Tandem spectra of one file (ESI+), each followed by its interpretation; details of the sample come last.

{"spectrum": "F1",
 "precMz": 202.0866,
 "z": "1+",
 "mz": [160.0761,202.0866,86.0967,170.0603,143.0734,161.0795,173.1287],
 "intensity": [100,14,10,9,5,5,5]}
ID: Assigned ions: 170.0603 C11H8NO+, 160.0761 C10H10NO+. Ion formula C12H12NO2+; adduct and structure open. Class: Indoles and derivatives. Confidence 1.00. Retention 2.3 min.

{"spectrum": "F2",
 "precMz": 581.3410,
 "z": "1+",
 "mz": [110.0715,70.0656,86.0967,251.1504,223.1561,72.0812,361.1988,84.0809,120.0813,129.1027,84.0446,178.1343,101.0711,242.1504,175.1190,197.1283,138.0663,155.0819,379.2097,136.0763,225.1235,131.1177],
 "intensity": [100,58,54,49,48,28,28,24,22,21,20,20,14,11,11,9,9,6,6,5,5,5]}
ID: Fragments: 110.0715 C5H8N3+, 86.0967 C5H12N+, 70.0656 C4H8N+. Likely formula C26H44N8O7 ([M+H]+, ion C26H45N8O7+). Class: Polypeptides. Confidence 0.92. Retention 2.2 min.
Candidates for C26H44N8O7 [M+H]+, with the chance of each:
- CC(C)CC(NC(=O)C(N)Cc1cnc[nH]1)C(=O)NC(CCC(N)=O)C(=O)NC(CC(C)C)C(=O)NC(C)C(=O)O (in silico): 8%
- CC(C)CC(N)C(=O)NC(Cc1cnc[nH]1)C(=O)NC(CCC(N)=O)C(=O)NC(CC(C)C)C(=O)NC(C)C(=O)O (in silico): 4%
- none of these: 88%

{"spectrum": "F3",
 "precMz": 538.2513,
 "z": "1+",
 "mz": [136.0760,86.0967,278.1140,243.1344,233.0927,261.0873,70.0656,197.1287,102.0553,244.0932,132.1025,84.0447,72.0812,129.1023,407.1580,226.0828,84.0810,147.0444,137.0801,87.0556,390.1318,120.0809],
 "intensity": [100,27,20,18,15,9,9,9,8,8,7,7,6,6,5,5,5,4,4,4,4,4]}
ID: Peaks explained: 278.1140 C13H16N3O4+, 243.1344 C11H19N2O4+, 136.0760 C8H10NO+, 86.0967 C5H12N+. Likely formula C24H35N5O9 ([M+H]+, ion C24H36N5O9+). Class: Polypeptides. Confidence 0.99. Retention 2.1 min.
Candidates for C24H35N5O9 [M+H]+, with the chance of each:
- CC(C)CC(NC(=O)C(CCC(=O)O)NC(=O)C(CC(N)=O)NC(=O)C(N)Cc1ccc(O)cc1)C(=O)O (in silico): 7%
- CCC(C)C(NC(=O)C(CCC(=O)O)NC(=O)C(CC(N)=O)NC(=O)C(N)Cc1ccc(O)cc1)C(=O)O (in silico): 7%
- none of these: 86%

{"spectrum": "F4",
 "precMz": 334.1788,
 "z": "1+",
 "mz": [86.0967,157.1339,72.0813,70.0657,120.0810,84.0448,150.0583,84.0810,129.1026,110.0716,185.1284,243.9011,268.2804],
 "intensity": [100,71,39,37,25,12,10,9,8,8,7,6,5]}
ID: Fragments: 157.1339 C8H17N2O+, 86.0967 C5H12N+, 72.0813 C4H10N+. Likely formula C14H27N3O4S ([M+H]+, ion C14H28N3O4S+). Confidence 0.97. Retention 1.6 min.
Candidates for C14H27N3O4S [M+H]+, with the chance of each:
- Ala-Ile-Met, CCC(C)C(NC(=O)C(C)N)C(=O)NC(CCSC)C(=O)O: 30%
- Ala-Leu-Met, CSCCC(NC(=O)C(CC(C)C)NC(=O)C(C)N)C(=O)O: 8%
- none of these: 62%

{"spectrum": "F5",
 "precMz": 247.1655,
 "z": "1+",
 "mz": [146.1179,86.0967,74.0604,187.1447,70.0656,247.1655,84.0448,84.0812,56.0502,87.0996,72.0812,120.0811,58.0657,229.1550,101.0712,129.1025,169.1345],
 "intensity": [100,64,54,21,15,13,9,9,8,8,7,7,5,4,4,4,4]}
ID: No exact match. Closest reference: Thr-Ile, CCC(C)C(NC(=O)C(N)C(C)O)C(=O)O ([M+H]+ 233.1496), shifted by +14.0157 (+CH2). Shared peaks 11, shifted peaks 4. Ion C11H23N2O4+, neutral C11H22N2O4. Reads as one more CH2 (methylated form or homolog). The formula is firmer than the structure. Retention 2.0 min.

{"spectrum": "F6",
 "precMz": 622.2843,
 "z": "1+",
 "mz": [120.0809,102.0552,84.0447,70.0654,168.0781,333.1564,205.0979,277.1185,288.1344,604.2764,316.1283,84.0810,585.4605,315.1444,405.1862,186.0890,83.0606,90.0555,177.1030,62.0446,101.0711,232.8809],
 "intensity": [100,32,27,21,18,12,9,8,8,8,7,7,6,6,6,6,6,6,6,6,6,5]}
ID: Assigned ions: 120.0809 C8H10N+, 102.0552 C4H8NO2+, 84.0447 C4H6NO+, 70.0654 C4H8N+. Likely formula C27H39N7O10 ([M+H]+, ion C27H40N7O10+). Class: Polypeptides. Confidence 0.93. Retention 1.9 min.
Candidates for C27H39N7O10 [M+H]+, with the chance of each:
- CC(NC(=O)C(C)NC(=O)C(CCC(=O)O)NC(=O)C(Cc1ccccc1)NC(=O)CNC(=O)C(N)CCC(N)=O)C(=O)O (in silico): 11%
- none of these: 89%

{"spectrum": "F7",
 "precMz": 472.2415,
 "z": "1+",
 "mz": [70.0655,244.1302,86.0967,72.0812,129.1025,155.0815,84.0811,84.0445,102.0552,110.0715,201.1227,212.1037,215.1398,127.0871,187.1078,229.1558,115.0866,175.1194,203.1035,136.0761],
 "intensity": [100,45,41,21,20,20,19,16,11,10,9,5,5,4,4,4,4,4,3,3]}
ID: Fragment formulas: 244.1302 C10H18N3O4+, 70.0655 C4H8N+. Ion formula C20H34N5O8+; adduct and structure open. Confidence 0.95. Retention 2.0 min.

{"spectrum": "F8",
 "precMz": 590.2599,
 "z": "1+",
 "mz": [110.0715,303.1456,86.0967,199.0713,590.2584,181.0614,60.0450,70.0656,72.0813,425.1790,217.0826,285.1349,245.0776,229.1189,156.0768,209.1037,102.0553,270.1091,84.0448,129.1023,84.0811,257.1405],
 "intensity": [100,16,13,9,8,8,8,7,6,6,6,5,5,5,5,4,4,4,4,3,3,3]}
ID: Assigned ions: 110.0715 C5H8N3+, 86.0967 C5H12N+. Likely formula C26H35N7O9 ([M+H]+, ion C26H36N7O9+). Class: Polypeptides. Confidence 0.92. Retention 2.1 min.
Candidates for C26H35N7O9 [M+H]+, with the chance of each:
- CC(NC(=O)C(NC(=O)C(N)CC(=O)O)C(C)O)C(=O)NC(Cc1cnc[nH]1)C(=O)NC(Cc1ccccc1)C(=O)O (in silico): 4%
- CC(NC(=O)C(CCC(=O)O)NC(=O)C(N)CO)C(=O)NC(Cc1cnc[nH]1)C(=O)NC(Cc1ccccc1)C(=O)O (in silico): 3%
- CC(NC(=O)C(CO)NC(=O)C(N)CCC(=O)O)C(=O)NC(Cc1cnc[nH]1)C(=O)NC(Cc1ccccc1)C(=O)O (in silico): 3%
- none of these: 90%

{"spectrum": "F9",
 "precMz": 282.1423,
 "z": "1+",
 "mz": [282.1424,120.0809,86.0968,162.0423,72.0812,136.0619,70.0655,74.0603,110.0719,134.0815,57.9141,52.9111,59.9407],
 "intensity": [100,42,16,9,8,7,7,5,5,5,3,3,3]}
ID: Likely formula C11H21N3O4 ([M+Na]+, ion C11H21N3NaO4+). This ion alone may not settle the call. Confidence 0.91. Retention 1.5 min.

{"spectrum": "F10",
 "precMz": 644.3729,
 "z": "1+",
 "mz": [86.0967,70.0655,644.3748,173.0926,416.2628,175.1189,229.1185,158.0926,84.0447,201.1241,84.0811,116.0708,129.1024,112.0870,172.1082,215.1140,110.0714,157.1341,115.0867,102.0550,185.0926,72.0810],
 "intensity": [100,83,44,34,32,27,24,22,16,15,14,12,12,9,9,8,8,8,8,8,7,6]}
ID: Fragments: 173.0926 C7H13N2O3+, 86.0967 C5H12N+, 70.0655 C4H8N+. Likely formula C27H49N9O9 ([M+H]+, ion C27H50N9O9+). Confidence 0.97. Retention 2.2 min.

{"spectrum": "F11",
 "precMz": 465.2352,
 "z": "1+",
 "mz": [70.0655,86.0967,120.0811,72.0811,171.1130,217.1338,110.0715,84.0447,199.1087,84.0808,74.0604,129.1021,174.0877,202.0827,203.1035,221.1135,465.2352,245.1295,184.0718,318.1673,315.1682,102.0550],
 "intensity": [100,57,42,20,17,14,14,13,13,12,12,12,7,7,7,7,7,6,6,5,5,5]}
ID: Main product ions: 120.0811 C8H10N+, 86.0967 C5H12N+, 72.0811 C4H10N+, 70.0655 C4H8N+. Likely formula C22H32N4O7 ([M+H]+, ion C22H33N4O7+). Class: Polypeptides. Confidence 0.98. Retention 1.9 min.
Candidates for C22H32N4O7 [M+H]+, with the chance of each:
- CC(O)C(NC(=O)C(NC(=O)C1CCCN1C(=O)C(N)Cc1ccccc1)C(C)O)C(=O)O (in silico): 20%
- none of these: 80%

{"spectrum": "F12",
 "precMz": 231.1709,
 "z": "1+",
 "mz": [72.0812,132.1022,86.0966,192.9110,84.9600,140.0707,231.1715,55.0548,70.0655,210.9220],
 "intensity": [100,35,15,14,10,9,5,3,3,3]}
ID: Assigned ions: 132.1022 C6H14NO2+, 86.0966 C5H12N+, 72.0812 C4H10N+. Likely formula C11H22N2O3 ([M+H]+, ion C11H23N2O3+). Class: Carboxylic acids and derivatives. Confidence 0.96. Retention 1.7 min.
Candidates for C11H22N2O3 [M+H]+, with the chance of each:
- Valylleucine, CC(C)CC(NC(=O)C(N)C(C)C)C(=O)O: 8%
- ValylIsoleucine, CCC(C)C(NC(=O)C(N)C(C)C)C(=O)O: 5%
- none of these: 87%

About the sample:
Sample origin: Mus musculus
Instrument: Q Exactive
Study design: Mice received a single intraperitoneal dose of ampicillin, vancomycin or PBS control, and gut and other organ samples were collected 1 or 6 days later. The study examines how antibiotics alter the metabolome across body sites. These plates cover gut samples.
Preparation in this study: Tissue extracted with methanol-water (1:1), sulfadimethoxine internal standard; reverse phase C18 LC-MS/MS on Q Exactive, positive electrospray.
Extract: methanol-water (1:1)
Method: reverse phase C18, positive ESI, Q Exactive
Data set: ABX 3D Mouse Plates 1-16
